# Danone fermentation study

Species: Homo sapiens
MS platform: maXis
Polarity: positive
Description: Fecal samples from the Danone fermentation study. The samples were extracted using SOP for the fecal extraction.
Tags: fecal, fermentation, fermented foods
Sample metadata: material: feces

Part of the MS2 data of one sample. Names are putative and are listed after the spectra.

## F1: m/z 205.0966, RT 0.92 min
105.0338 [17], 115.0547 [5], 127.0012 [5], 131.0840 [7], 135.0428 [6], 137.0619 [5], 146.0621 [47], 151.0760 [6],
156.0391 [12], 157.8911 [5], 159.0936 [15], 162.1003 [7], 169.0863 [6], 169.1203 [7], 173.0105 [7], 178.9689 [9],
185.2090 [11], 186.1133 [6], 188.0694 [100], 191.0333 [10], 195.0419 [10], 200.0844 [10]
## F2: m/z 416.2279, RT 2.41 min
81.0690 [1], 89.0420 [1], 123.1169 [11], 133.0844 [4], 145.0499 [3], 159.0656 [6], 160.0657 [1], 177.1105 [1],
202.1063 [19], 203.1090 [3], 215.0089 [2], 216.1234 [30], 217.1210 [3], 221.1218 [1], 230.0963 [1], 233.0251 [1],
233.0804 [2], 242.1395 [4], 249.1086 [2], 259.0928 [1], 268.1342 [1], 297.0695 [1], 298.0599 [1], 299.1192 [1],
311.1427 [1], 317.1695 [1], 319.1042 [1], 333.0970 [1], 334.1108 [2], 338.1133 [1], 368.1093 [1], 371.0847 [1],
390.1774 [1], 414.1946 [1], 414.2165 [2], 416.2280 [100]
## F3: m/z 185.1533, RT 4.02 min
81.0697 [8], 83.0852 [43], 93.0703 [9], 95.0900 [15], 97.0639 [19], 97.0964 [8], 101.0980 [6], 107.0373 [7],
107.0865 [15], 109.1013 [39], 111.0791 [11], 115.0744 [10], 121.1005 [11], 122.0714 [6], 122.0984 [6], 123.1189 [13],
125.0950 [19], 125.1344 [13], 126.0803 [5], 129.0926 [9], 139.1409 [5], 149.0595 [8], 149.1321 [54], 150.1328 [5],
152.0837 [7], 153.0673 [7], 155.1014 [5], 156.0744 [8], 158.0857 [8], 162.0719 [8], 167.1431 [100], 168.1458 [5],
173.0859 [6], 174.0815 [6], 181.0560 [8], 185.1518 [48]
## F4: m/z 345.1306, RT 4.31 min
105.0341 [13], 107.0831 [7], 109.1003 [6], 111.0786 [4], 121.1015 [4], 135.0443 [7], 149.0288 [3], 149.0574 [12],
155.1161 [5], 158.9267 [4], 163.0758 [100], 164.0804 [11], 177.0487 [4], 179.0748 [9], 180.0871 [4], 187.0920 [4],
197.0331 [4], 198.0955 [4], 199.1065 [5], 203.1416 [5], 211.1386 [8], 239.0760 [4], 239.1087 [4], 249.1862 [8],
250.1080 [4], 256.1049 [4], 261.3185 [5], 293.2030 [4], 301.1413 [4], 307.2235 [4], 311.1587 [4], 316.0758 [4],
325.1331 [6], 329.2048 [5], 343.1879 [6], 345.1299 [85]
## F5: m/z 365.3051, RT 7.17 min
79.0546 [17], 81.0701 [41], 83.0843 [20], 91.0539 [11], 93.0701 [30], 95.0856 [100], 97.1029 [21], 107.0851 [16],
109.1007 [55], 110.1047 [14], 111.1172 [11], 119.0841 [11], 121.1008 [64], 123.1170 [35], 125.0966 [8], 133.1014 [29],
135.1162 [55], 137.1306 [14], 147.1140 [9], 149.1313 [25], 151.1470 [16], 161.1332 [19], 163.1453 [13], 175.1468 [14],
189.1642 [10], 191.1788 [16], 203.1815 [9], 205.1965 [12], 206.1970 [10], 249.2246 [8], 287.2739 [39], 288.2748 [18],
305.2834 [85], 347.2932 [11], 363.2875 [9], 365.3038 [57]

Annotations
F1 (205.0966): Ion formula C11H13N2O2+; adduct and structure open.
Structure candidates for C11H12N2O2 [M+H]+, most likely first: 2-(1H-indol-3-ylmethylamino)acetic acid, O=C(O)CNCc1c[nH]c2ccccc12 10% | Tryptophan, NC(Cc1c[nH]c2ccccc12)C(=O)O 6% | not listed 84%
F2 (416.2279): Ion C20H34NO8+, likely [M+H]+ of C20H33NO8; structure open.
Structure candidates for C20H33NO8 [M+H]+, most likely first: COC(=O)CCC(=O)OCCN1C(C)(C)CC(OC(=O)CCC(=O)O)CC1(C)C (in silico) 17% | not listed 83%
F3 (185.1533): Ion formula C11H21O2+; adduct and structure open. Likely class: Lactones.
Structure candidates for C11H20O2 [M+H]+, most likely first: delta-Undecalactone, CCCCCCC1CCCC(=O)O1 26% | CCCCCCC1(C)CCC(=O)O1 9% | 7-pentyloxepan-2-one, CCCCCC1CCCCC(=O)O1 8% | gamma-Undecalactone, CCCCCCCC1CCC(=O)O1 8% | 9-Methyldecano-4-lactone, CC(C)CCCCC1CCC(=O)O1 6% | not listed 43%
F4 (345.1306): Ion formula C17H22NaO6+; adduct and structure open.
F5 (365.3051): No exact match. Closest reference: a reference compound, CC(=O)OCCC(C)CCC1C(C)(O)CCC2C(C)(C)CCCC21C ([M+H-H2O]+ 335.2945), shifted by +30.0106 (+CH2O). That gives C23H41O3+. The formula is firmer than the structure.
